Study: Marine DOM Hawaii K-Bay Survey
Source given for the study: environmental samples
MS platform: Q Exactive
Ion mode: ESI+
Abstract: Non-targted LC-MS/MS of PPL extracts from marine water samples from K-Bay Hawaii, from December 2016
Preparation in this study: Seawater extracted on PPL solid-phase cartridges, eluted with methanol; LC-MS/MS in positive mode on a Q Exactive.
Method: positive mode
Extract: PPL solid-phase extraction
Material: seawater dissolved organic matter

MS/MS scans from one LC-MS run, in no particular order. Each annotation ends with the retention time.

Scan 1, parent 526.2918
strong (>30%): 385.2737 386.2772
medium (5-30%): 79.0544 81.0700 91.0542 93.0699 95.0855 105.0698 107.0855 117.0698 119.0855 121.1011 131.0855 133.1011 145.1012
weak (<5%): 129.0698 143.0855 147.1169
Level 3: LPE 22:6 | C27H44NO7P | [M+H]+. The chain is known only by its carbons and double bonds. RT 9.92 min.
Assigned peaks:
79.0544 = C6H7+
81.0700 = C6H9+
91.0542 = C7H7+
93.0699 = C7H9+
95.0855 = C7H11+
105.0698 = C8H9+
107.0855 = C8H11+
117.0698 = C9H9+
119.0855 = C9H11+
121.1011 = C9H13+
129.0698 = C10H9+
131.0855 = C10H11+
133.1011 = C10H13+
143.0855 = C11H11+
145.1012 = C11H13+
147.1169 = C11H15+
385.2737 = C25H37O3+

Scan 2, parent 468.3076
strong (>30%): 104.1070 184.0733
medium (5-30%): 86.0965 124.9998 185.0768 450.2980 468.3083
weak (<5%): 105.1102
lysophosphatidylcholine; LPC 14:0; C22H46NO7P; [M+H]+. RT 9.69 min.
Assigned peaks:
86.0965 = C5H12N+
104.1070 = C5H14NO+
124.9998 = C2H6O4P+
184.0733 = C5H15NO4P+
450.2980 = C22H45NO6P+ loss of H2O
468.3083 = C22H47NO7P+ precursor

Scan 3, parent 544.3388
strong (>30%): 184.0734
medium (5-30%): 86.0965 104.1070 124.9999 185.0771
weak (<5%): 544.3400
Level 3: LPC 20:4 | C28H50NO7P | [M+H]+. Double-bond position and branching are not determined. RT 9.96 min.
Assigned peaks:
86.0965 = C5H12N+
104.1070 = C5H14NO+
124.9999 = C2H6O4P+
184.0734 = C5H15NO4P+
544.3400 = C28H51NO7P+ precursor

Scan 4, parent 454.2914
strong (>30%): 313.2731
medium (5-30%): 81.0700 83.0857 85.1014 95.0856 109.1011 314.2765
lysophosphatidylethanolamine; LPE 16:0; C21H44NO7P; [M+H]+. RT 10.10 min.
Assigned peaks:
81.0700 = C6H9+
83.0857 = C6H11+
85.1014 = C6H13+
95.0856 = C7H11+
109.1011 = C8H13+
313.2731 = C19H37O3+

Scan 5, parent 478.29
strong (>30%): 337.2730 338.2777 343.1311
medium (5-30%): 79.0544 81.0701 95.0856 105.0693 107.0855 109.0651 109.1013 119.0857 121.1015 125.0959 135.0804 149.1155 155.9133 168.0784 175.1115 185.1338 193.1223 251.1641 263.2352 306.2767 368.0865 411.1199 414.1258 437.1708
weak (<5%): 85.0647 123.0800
Level 3: LPE 18:2 | C23H44NO7P | [M+H]+. Double-bond position and branching are not determined. RT 10.00 min.
Assigned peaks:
79.0544 = C6H7+
81.0701 = C6H9+
85.0647 = C5H9O+
95.0856 = C7H11+
105.0693 = C8H9+
107.0855 = C8H11+
109.0651 = C7H9O+
109.1013 = C8H13+
119.0857 = C9H11+
121.1015 = C9H13+
123.0800 = C8H11O+
125.0959 = C8H13O+
135.0804 = C9H11O+
168.0784 = C5H15NO3P+
175.1115 = C12H15O+
193.1223 = C12H17O2+
251.1641 = C15H23O3+
337.2730 = C21H37O3+

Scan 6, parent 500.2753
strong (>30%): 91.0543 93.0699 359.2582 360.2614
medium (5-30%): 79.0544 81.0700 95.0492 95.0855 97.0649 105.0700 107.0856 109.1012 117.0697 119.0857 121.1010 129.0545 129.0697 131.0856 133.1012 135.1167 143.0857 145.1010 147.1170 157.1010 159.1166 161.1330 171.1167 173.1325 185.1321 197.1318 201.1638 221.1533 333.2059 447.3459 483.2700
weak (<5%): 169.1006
Fragments are those of a lysophosphatidylethanolamine. Mass fits LPE 20:5, C25H42NO7P, as [M+H]+. RT 9.67 min.
Assigned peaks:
79.0544 = C6H7+
81.0700 = C6H9+
91.0543 = C7H7+
93.0699 = C7H9+
95.0492 = C6H7O+
95.0855 = C7H11+
97.0649 = C6H9O+
105.0700 = C8H9+
107.0856 = C8H11+
109.1012 = C8H13+
117.0697 = C9H9+
119.0857 = C9H11+
121.1010 = C9H13+
129.0545 = C6H9O3+
129.0697 = C10H9+
131.0856 = C10H11+
133.1012 = C10H13+
135.1167 = C10H15+
143.0857 = C11H11+
145.1010 = C11H13+
147.1170 = C11H15+
157.1010 = C12H13+
159.1166 = C12H15+
161.1330 = C12H17+
169.1006 = C13H13+
171.1167 = C13H15+
173.1325 = C13H17+
185.1321 = C14H17+
197.1318 = C15H17+
201.1638 = C15H21+
221.1533 = C14H21O2+
333.2059 = C20H29O4+
359.2582 = C23H35O3+

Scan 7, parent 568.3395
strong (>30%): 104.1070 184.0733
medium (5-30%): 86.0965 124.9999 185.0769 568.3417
Lipid: LPC 22:6 (C30H50NO7P, [M+H]+). RT 10.05 min.
Assigned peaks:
86.0965 = C5H12N+
104.1070 = C5H14NO+
124.9999 = C2H6O4P+
184.0733 = C5H15NO4P+
568.3417 = C30H51NO7P+ precursor

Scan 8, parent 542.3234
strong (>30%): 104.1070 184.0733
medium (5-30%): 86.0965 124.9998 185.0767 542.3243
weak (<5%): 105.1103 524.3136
Fragments are those of a lysophosphatidylcholine. Mass fits LPC 20:5, C28H48NO7P, as [M+H]+. RT 9.79 min.
Assigned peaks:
86.0965 = C5H12N+
104.1070 = C5H14NO+
124.9998 = C2H6O4P+
184.0733 = C5H15NO4P+
524.3136 = C28H47NO6P+ loss of H2O
542.3243 = C28H49NO7P+ precursor

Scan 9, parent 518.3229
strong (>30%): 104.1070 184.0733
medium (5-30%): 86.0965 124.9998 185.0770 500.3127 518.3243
LPC 18:3, C26H48NO7P, [M+H]+; lysophosphatidylcholine by its class-specific fragments. RT 9.76 min.
Assigned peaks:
86.0965 = C5H12N+
104.1070 = C5H14NO+
124.9998 = C2H6O4P+
184.0733 = C5H15NO4P+
500.3127 = C26H47NO6P+ loss of H2O
518.3243 = C26H49NO7P+ precursor

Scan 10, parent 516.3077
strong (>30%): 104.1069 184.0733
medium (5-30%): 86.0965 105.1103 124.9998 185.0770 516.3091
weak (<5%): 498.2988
Lipid: LPC 18:4 (C26H46NO7P, [M+H]+). RT 9.53 min.
Assigned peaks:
86.0965 = C5H12N+
104.1069 = C5H14NO+
124.9998 = C2H6O4P+
184.0733 = C5H15NO4P+
498.2988 = C26H45NO6P+ loss of H2O
516.3091 = C26H47NO7P+ precursor

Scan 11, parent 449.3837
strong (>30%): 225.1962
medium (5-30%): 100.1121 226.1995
Putatively Dicyclohexylurea (C13H24N2O, [2M+H]+): O=C(NC1CCCCC1)NC1CCCCC1. RT 8.52 min.
Assigned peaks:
100.1121 = C6H14N+ (*NC1CCCCC1)
225.1962 = C13H25N2O+

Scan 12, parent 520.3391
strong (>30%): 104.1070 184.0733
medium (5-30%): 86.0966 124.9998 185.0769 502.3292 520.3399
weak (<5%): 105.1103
Level 3: LPC 18:2 | C26H50NO7P | [M+H]+. RT 10.03 min.
Assigned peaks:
86.0966 = C5H12N+
104.1070 = C5H14NO+
124.9998 = C2H6O4P+
184.0733 = C5H15NO4P+
502.3292 = C26H49NO6P+ loss of H2O
520.3399 = C26H51NO7P+ precursor
